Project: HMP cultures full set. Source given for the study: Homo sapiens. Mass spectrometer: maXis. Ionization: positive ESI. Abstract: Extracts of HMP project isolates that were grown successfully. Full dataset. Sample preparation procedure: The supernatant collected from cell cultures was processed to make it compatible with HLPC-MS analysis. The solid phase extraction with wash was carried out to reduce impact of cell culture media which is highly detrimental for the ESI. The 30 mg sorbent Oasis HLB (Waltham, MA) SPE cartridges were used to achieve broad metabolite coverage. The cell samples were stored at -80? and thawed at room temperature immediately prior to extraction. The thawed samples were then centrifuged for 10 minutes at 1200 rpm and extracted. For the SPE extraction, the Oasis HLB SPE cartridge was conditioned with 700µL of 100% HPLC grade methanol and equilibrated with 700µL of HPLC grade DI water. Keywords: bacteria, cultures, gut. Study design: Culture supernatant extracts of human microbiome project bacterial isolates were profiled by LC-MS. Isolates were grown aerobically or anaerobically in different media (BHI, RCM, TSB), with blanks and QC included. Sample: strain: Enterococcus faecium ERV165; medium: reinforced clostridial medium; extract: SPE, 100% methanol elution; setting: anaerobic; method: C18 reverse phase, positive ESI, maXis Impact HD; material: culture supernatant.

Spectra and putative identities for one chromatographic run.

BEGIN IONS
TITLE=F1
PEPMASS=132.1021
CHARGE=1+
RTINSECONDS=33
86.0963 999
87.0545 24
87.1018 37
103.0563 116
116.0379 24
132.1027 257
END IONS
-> The ion is C6H14NO2+. Possibly formed in the source.
Peak assignments: 132.1027: C6H14NO2+ (precursor) | 86.0963: C5H12N+ (CH2O2 lost)

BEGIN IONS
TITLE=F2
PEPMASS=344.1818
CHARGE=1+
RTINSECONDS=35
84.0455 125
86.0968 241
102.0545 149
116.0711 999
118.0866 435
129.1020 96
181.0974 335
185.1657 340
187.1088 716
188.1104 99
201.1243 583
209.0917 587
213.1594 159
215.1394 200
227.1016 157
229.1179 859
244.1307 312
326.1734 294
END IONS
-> Likely formula C15H25N3O6 ([M+H]+, ion C15H26N3O6+).
Structure candidates for C15H25N3O6 [M+H]+, most likely first: Glu-Val-Pro, CC(C)C(NC(=O)C(N)CCC(=O)O)C(=O)N1CCCC1C(=O)O (19%) | not listed (81%)
Peak assignments: 326.1734: C15H24N3O5+ (H2O lost) | 229.1179: C10H17N2O4+ | 227.1016: C10H15N2O4+ | 215.1394: C10H19N2O3+ | 213.1594: C11H21N2O2+ | 209.0917: C10H13N2O3+ | 201.1243: C9H17N2O3+ | 187.1088: C8H15N2O3+ | 185.1657: C10H21N2O+ | 181.0974: C9H13N2O2+ | 129.1020: C6H13N2O+ | 118.0866: C5H12NO2+ | 116.0711: C5H10NO2+ | 102.0545: C4H8NO2+ | 86.0968: C5H12N+ | 84.0455: C4H6NO+

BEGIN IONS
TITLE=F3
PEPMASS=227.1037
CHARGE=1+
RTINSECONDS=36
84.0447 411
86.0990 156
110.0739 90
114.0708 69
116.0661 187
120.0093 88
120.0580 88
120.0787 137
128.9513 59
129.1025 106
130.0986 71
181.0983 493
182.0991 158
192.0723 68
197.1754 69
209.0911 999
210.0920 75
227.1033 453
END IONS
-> The ion is C10H15N2O4+. Possibly formed in the source.
Peak assignments: 227.1033: C10H15N2O4+ (precursor) | 209.0911: C10H13N2O3+ (H2O lost) | 181.0983: C9H13N2O2+ (CH2O2 lost) | 129.1025: C6H13N2O+ (C4H2O3 lost) | 84.0447: C4H6NO+

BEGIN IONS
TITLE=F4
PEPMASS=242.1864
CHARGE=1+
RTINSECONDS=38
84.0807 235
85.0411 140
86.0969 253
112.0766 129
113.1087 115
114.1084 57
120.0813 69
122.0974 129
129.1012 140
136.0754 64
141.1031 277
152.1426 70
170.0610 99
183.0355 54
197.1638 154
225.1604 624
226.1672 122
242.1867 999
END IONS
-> Ion formula probably C12H24N3O2+.
Peak assignments: 242.1867: C12H24N3O2+ (precursor) | 225.1604: C12H21N2O2+ (NH3 lost) | 197.1638: C11H21N2O+ (CH3NO lost) | 152.1426: C10H18N+ (C2H6N2O2 lost) | 141.1031: C7H13N2O+ | 129.1012: C6H13N2O+ | 122.0974: C8H12N+ | 120.0813: C8H10N+ | 112.0766: C6H10NO+ | 86.0969: C5H12N+ | 84.0807: C5H10N+

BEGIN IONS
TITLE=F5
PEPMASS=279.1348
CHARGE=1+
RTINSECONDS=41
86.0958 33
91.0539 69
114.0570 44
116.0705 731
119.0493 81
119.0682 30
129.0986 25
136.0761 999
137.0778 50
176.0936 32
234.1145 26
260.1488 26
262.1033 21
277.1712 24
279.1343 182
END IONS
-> Level 3: C14H18N2O4 | [M+H]+ | tyrosyl-proline or isomer | C1CCC(C(=O)O)N1C(=O)C(N)Cc1ccc(O)cc1. (Organic acids and derivatives / Carboxylic acids and derivatives).
Peak assignments: 279.1343: C14H19N2O4+ (precursor) | 136.0761: C8H10NO+ | 119.0493: C8H7O+ | 116.0705: C5H10NO2+ | 91.0539: C7H7+ | 86.0958: C5H12N+

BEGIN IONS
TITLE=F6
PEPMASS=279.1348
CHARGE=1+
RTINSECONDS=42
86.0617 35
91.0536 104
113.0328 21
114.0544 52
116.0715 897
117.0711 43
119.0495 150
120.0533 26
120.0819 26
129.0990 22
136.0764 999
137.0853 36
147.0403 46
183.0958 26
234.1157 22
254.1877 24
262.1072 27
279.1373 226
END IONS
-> C14H18N2O4, [M+H]+: tyrosyl-proline or an isomer (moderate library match). NC(Cc1ccc(O)cc1)C(=O)N1CCCC1C(=O)O.
Peak assignments: 262.1072: C14H16NO4+ (NH3 lost) | 147.0403: C4H7N2O4+ | 136.0764: C8H10NO+ | 119.0495: C8H7O+ | 116.0715: C5H10NO2+ | 114.0544: C5H8NO2+ | 91.0536: C7H7+

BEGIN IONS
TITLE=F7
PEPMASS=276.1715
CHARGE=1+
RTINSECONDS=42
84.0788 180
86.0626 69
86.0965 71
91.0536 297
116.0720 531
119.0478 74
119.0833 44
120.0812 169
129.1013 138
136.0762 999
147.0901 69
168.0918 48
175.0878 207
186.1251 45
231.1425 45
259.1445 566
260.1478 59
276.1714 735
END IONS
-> The ion is C15H22N3O2+. Class: Carboxylic acids and derivatives.
Structure candidates for C15H21N3O2 [M+H]+, most likely first: 3-(4-aminobutyl)-6-benzylpiperazine-2,5-dione, NCCCCC1NC(=O)C(Cc2ccccc2)NC1=O (22%) | CC(C)C1(C)N=C(C(N)Cc2ccc(O)cc2)NC1=O (6%) | not listed (72%)
Peak assignments: 276.1714: C15H22N3O2+ (precursor) | 259.1445: C15H19N2O2+ (NH3 lost) | 186.1251: C8H16N3O2+ (C7H6 lost) | 175.0878: C10H11N2O+ | 136.0762: C8H10NO+ | 129.1013: C6H13N2O+ | 120.0812: C8H10N+ | 91.0536: C7H7+ | 86.0965: C5H12N+

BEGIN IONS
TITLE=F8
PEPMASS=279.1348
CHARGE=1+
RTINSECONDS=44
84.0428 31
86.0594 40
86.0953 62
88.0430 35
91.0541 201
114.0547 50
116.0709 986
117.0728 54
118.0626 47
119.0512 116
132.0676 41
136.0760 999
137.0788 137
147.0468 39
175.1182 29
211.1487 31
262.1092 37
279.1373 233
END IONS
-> Tentative: tyrosyl-proline (C14H18N2O4, [M+H]+), NC(Cc1ccc(O)cc1)C(=O)N1CCCC1C(=O)O, or a close isomer. Belongs to Organic acids and derivatives > Carboxylic acids and derivatives.
Peak assignments: 262.1092: C14H16NO4+ (NH3 lost) | 136.0760: C8H10NO+ | 116.0709: C5H10NO2+ | 114.0547: C5H8NO2+ | 91.0541: C7H7+ | 86.0953: C5H12N+

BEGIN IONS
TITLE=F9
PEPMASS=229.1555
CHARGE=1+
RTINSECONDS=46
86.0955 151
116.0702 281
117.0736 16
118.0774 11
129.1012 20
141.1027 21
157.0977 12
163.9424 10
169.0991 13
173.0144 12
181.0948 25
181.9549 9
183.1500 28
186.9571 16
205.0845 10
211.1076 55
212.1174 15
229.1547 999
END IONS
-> Likely formula C11H20N2O3 ([M+H]+, ion C11H21N2O3+). Class: Carboxylic acids and derivatives.
Structure candidates for C11H20N2O3 [M+H]+, most likely first: H-Ile-Pro-OH, CCC(C)C(N)C(=O)N1CCCC1C(=O)O (16%) | Leucylproline, CC(C)CC(N)C(=O)N1CCCC1C(=O)O (14%) | not listed (70%)
Peak assignments: 229.1547: C11H21N2O3+ (precursor) | 183.1500: C10H19N2O+ (CH2O2 lost) | 157.0977: C7H13N2O2+ (C4H8O lost) | 141.1027: C7H13N2O+ (C4H8O2 lost) | 129.1012: C6H13N2O+ | 116.0702: C5H10NO2+ | 86.0955: C5H12N+

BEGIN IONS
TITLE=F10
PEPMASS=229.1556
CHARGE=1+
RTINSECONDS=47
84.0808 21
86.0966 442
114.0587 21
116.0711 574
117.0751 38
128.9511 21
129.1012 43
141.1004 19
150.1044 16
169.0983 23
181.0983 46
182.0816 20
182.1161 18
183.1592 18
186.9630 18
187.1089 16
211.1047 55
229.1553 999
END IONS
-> Likely formula C11H20N2O3 ([M+H]+, ion C11H21N2O3+).
Structure candidates for C11H20N2O3 [M+H]+, most likely first: H-Ile-Pro-OH, CCC(C)C(N)C(=O)N1CCCC1C(=O)O (18%) | Leucylproline, CC(C)CC(N)C(=O)N1CCCC1C(=O)O (14%) | not listed (68%)
Peak assignments: 229.1553: C11H21N2O3+ (precursor) | 181.0983: C9H13N2O2+ (C2H8O lost) | 169.0983: C8H13N2O2+ (C3H8O lost) | 129.1012: C6H13N2O+ | 116.0711: C5H10NO2+ | 86.0966: C5H12N+

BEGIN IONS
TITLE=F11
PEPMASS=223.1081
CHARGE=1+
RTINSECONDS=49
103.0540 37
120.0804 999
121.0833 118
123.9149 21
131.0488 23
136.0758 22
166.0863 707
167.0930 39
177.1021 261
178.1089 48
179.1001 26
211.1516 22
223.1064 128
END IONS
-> [M+H]+, C11H14N2O3, NCC(=O)NC(Cc1ccccc1)C(=O)O, Glycyl-L-phenylalanine [level 2].
Peak assignments: 223.1064: C11H15N2O3+ (precursor) | 177.1021: C10H13N2O+ (CH2O2 lost) | 166.0863: C9H12NO2+ (*NC(Cc1ccccc1)C(=O)O) | 131.0488: C9H7O+ (C2H8N2O2 lost) | 120.0804: C8H10N+ phenylalanine immonium | 103.0540: C8H7+

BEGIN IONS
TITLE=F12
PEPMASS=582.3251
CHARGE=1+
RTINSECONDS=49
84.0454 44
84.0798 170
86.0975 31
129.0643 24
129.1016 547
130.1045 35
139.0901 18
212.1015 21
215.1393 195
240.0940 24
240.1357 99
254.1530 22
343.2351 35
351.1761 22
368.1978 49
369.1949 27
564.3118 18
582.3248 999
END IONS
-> Likely formula C26H43N7O8 ([M+H]+, ion C26H44N7O8+). Class: Polypeptides.
Peak assignments: 582.3248: C26H44N7O8+ (precursor) | 343.2351: C16H31N4O4+ | 240.0940: C5H14N5O6+ | 215.1393: C10H19N2O3+ | 129.1016: C6H13N2O+ | 86.0975: C5H12N+ | 84.0798: C5H10N+ | 84.0454: C4H6NO+

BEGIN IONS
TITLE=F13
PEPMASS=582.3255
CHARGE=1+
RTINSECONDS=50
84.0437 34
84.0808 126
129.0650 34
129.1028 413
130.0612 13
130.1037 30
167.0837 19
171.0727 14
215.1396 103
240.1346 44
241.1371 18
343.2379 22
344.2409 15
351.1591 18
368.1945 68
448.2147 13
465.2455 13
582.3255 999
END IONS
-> Likely formula C26H43N7O8 ([M+H]+, ion C26H44N7O8+). Class: Polypeptides.
Peak assignments: 582.3255: C26H44N7O8+ (precursor) | 368.1945: C16H26N5O5+ | 343.2379: C21H31N2O2+ | 240.1346: C11H18N3O3+ | 215.1396: C10H19N2O3+ | 129.1028: C6H13N2O+ | 129.0650: C5H9N2O2+ | 84.0808: C5H10N+ | 84.0437: C4H6NO+

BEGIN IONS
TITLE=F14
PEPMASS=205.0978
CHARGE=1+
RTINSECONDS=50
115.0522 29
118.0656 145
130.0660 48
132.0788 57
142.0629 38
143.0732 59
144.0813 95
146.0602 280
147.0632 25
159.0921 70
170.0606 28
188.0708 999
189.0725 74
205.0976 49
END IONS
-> [M+H]+ of Tryptophan (C11H12N2O2); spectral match. NC(Cc1c[nH]c2ccccc12)C(=O)O Ambiguous: O=C(O)CNCc1c[nH]c2ccccc12 fits too. (Indoles and derivatives).
Peak assignments: 205.0976: C11H13N2O2+ (precursor) | 188.0708: C11H10NO2+ (NH3 lost) | 170.0606: C11H8NO+ (H2O + NH3 lost) | 159.0921: C10H11N2+ (CH2O2 lost) | 146.0602: C9H8NO+ (C2H5NO lost) | 144.0813: C10H10N+ (CH3NO2 lost) | 130.0660: C9H8N+ (C2H5NO2 lost) | 118.0656: C8H8N+ (C3H5NO2 lost)

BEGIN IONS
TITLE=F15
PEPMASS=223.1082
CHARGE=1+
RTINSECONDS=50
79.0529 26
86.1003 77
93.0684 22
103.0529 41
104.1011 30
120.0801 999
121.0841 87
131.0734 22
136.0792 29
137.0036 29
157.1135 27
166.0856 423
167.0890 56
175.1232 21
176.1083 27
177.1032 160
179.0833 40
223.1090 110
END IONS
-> [M+H]+ of C11H14N2O3: Glycyl-phenylalanine, NCC(=O)NC(Cc1ccccc1)C(=O)O, or an isomer much like it. Class: Carboxylic acids and derivatives.
Structure candidates for C11H14N2O3 [M+H]+, most likely first: Glycyl-phenylalanine, NCC(=O)NC(Cc1ccccc1)C(=O)O (90%) | not listed (10%)
Peak assignments: 223.1090: C11H15N2O3+ (precursor) | 177.1032: C10H13N2O+ (CH2O2 lost) | 166.0856: C9H12NO2+ (C2H3NO lost) | 120.0801: C8H10N+

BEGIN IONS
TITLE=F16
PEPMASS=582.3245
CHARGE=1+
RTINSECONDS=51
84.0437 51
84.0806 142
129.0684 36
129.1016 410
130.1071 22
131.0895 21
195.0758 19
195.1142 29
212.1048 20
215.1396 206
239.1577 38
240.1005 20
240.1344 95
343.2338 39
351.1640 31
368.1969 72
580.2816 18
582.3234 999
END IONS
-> Likely formula C26H43N7O8 ([M+H]+, ion C26H44N7O8+).
Peak assignments: 582.3234: C26H44N7O8+ (precursor) | 343.2338: C16H31N4O4+ | 240.1344: C11H18N3O3+ | 215.1396: C10H19N2O3+ | 195.1142: C10H15N2O2+ | 195.0758: C9H11N2O3+ | 129.1016: C6H13N2O+ | 84.0806: C5H10N+ | 84.0437: C4H6NO+

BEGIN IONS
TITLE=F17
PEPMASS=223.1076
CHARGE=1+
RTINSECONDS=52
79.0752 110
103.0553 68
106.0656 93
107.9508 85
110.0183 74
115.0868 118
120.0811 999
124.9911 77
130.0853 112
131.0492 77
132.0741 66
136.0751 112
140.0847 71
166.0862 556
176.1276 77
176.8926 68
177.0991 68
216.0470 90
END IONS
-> Likely formula C11H14N2O3 ([M+H]+, ion C11H15N2O3+).
Structure candidates for C11H14N2O3 [M+H]+, most likely first: Glycyl-phenylalanine, NCC(=O)NC(Cc1ccccc1)C(=O)O (34%) | 2-(methylcarbamoylamino)-3-phenylpropanoic acid, CNC(=O)NC(Cc1ccccc1)C(=O)O (10%) | not listed (56%)
Peak assignments: 166.0862: C9H12NO2+ (C2H3NO lost) | 136.0751: C8H10NO+ (C3H5NO2 lost) | 131.0492: C9H7O+ (C2H8N2O2 lost) | 130.0853: C6H12NO2+ (C5H3NO lost) | 120.0811: C8H10N+ | 115.0868: C5H11N2O+ | 106.0656: C7H8N+ | 103.0553: C8H7+

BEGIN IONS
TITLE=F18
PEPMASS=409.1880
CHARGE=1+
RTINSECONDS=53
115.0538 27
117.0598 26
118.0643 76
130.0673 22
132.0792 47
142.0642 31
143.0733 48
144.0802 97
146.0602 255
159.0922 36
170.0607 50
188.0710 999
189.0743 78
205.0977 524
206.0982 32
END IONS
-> The ion is C22H25N4O4+. Class: Indoles and derivatives.
Peak assignments: 205.0977: C11H13N2O2+ | 188.0710: C11H10NO2+ | 170.0607: C11H8NO+ | 146.0602: C9H8NO+ | 144.0802: C10H10N+ | 118.0643: C8H8N+

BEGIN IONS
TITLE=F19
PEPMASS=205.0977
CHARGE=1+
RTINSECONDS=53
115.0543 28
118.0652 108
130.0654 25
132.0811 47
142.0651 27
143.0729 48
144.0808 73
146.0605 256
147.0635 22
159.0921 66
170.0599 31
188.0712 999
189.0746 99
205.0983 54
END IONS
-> [M+H]+, C11H12N2O2, NC(Cc1c[nH]c2ccccc12)C(=O)O, Tryptophan [level 2] Could also be O=C(O)CNCc1c[nH]c2ccccc12.
Peak assignments: 205.0983: C11H13N2O2+ (precursor) | 188.0712: C11H10NO2+ (NH3 lost) | 170.0599: C11H8NO+ (H2O + NH3 lost) | 159.0921: C10H11N2+ (CH2O2 lost) | 146.0605: C9H8NO+ (C2H5NO lost) | 144.0808: C10H10N+ (CH3NO2 lost) | 142.0651: C10H8N+ (CH5NO2 lost) | 132.0811: C9H10N+ (C2H3NO2 lost) | 130.0654: C9H8N+ (C2H5NO2 lost) | 118.0652: C8H8N+ (C3H5NO2 lost) | 115.0543: C9H7+ (C2H6N2O2 lost)

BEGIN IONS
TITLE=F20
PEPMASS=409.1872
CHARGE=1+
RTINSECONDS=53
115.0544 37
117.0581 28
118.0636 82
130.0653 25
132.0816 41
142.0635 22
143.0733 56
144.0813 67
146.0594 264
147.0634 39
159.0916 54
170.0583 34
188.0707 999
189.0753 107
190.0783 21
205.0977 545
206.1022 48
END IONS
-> The ion is C22H25N4O4+.
Peak assignments: 205.0977: C11H13N2O2+ | 188.0707: C11H10NO2+ | 159.0916: C10H11N2+ | 146.0594: C9H8NO+ | 144.0813: C10H10N+ | 132.0816: C9H10N+

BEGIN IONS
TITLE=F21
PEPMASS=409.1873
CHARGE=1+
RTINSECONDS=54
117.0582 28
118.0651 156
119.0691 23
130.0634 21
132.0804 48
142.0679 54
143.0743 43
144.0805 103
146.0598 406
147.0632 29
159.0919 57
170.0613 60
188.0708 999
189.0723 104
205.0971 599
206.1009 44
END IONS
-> The ion is C22H25N4O4+. Class: Indoles and derivatives.
Peak assignments: 205.0971: C11H13N2O2+ | 188.0708: C11H10NO2+ | 170.0613: C11H8NO+ | 159.0919: C10H11N2+ | 146.0598: C9H8NO+ | 144.0805: C10H10N+ | 132.0804: C9H10N+ | 118.0651: C8H8N+

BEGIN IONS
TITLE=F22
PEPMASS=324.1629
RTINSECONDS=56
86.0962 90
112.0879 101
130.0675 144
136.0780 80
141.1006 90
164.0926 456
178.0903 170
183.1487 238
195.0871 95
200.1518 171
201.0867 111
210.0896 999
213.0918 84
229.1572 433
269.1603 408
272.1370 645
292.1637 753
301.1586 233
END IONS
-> No confident match or formula.

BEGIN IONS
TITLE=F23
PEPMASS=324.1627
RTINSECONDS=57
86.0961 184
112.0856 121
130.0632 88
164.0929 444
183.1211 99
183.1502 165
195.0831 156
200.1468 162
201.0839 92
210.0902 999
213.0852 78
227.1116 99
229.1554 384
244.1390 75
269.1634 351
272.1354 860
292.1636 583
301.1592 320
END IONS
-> No confident match or formula.

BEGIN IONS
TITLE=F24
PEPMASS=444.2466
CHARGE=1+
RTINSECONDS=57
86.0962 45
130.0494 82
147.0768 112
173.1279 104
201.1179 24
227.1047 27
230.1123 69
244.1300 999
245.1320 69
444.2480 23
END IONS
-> Likely formula C19H33N5O7 ([M+H]+, ion C19H34N5O7+).
Structure candidates for C19H33N5O7 [M+H]+, most likely first: CCC(C)C(NC(=O)C(N)CO)C(=O)N1CCCC1C(=O)NC(CCC(N)=O)C(=O)O (in silico) (13%) | CC(C)CC(NC(=O)C(N)CO)C(=O)N1CCCC1C(=O)NC(CCC(N)=O)C(=O)O (in silico) (6%) | not listed (81%)
Peak assignments: 444.2480: C19H34N5O7+ (precursor) | 244.1300: C10H18N3O4+ | 230.1123: C9H16N3O4+ | 173.1279: C8H17N2O2+ | 147.0768: C5H11N2O3+ | 130.0494: C5H8NO3+ | 86.0962: C5H12N+

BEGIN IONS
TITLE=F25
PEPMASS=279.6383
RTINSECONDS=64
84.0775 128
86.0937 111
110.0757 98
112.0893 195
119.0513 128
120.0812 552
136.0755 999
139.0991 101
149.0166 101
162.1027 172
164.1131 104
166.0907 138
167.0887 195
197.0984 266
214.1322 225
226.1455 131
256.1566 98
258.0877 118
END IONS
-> No confident match or formula.

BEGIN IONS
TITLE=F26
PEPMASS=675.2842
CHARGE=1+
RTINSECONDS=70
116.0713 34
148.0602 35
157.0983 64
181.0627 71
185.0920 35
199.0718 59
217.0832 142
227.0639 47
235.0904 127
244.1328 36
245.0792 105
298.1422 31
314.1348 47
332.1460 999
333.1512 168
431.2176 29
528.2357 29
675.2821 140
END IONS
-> The ion is C27H43N6O14+.
Peak assignments: 675.2821: C27H43N6O14+ (precursor) | 332.1460: C13H22N3O7+ | 314.1348: C13H20N3O6+ | 157.0983: C7H13N2O2+

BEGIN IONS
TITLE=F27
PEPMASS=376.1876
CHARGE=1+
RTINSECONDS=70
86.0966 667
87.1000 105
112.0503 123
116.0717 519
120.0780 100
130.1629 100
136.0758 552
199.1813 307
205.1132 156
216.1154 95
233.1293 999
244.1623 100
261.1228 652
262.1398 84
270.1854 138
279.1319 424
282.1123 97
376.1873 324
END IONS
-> Likely formula C19H25N3O5 ([M+H]+, ion C19H26N3O5+).
Structure candidates for C19H25N3O5 [M+H]+, most likely first: Pro-Tyr-Pro, O=C(NC(Cc1ccc(O)cc1)C(=O)N1CCCC1C(=O)O)C1CCCN1 (16%) | not listed (84%)
Peak assignments: 376.1873: C19H26N3O5+ (precursor) | 282.1123: C17H16NO3+ (C2H10N2O2 lost) | 279.1319: C14H19N2O4+ (C5H7NO lost) | 270.1854: C18H24NO+ | 262.1398: C10H20N3O5+ | 261.1228: C14H17N2O3+ | 233.1293: C13H17N2O2+ | 136.0758: C8H10NO+ | 116.0717: C5H10NO2+ | 112.0503: C4H6N3O+ | 86.0966: C5H12N+

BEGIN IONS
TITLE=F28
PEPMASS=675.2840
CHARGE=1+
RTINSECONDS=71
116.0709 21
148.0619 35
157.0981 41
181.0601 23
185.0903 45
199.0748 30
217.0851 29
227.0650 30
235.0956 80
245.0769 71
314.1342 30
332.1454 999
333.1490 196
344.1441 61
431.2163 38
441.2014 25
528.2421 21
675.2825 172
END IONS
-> Likely formula C27H42N6O14 ([M+H]+, ion C27H43N6O14+). Class: Polypeptides.
Peak assignments: 675.2825: C27H43N6O14+ (precursor) | 235.0956: C13H15O4+ | 157.0981: C7H13N2O2+

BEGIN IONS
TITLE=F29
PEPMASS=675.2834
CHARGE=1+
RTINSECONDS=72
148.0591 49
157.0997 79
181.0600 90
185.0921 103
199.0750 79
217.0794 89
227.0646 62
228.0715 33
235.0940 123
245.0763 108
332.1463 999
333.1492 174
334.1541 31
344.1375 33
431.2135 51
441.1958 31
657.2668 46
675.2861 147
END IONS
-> Likely formula C27H42N6O14 ([M+H]+, ion C27H43N6O14+). Class: Polypeptides.
Peak assignments: 675.2861: C27H43N6O14+ (precursor) | 332.1463: C13H22N3O7+ | 199.0750: C13H11O2+ | 185.0921: C8H13N2O3+ | 181.0600: C8H9N2O3+
